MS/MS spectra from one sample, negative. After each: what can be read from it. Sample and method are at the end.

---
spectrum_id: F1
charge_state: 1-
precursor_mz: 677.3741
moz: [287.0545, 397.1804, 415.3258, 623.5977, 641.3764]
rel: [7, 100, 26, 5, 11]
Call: Formula only (level 4): C36H48F2N8O3, [M-H]-. Retention 4568 s. Energy setting: 35.

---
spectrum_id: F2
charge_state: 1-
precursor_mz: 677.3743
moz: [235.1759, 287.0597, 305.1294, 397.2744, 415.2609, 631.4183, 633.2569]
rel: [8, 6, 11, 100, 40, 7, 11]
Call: Level 4: C36H48F2N8O3 | [M-H]-. Retention 4649 s. Energy setting: 35.
Assigned peaks: m/z 415.2609 C25H31N6-; m/z 287.0597 C13H8FN4O3-

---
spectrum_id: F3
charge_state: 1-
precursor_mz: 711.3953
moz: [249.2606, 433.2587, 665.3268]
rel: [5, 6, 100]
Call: C40H49F2N8O2- fits the precursor and fragments; [M-H]- of C40H50F2N8O2. Structure not assigned. Retention 5521 s. Energy setting: 35.
Assigned peaks: m/z 665.3268 C38H41F2N7O2-•

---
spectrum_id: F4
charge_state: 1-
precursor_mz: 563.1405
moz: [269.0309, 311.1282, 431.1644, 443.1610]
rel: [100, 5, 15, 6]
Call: Composition C26H27O14-; not identified further. Confidence 0.91. Retention 5852 s. Energy setting: 35.
Assigned peaks: m/z 311.1282 C19H19O4-; m/z 269.0309 C11H9O8-

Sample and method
Listed for the study as a whole: Petroselinum crispum, blank sample
Acquired on: LTQ-FT (Thermo Fisher Scientific)
This injection: tissue: shoot; organism: Petroselinum crispum; treatment: cultivation shelf grown, 15N labeled
Title: LC-MS analysis of parsley
Repository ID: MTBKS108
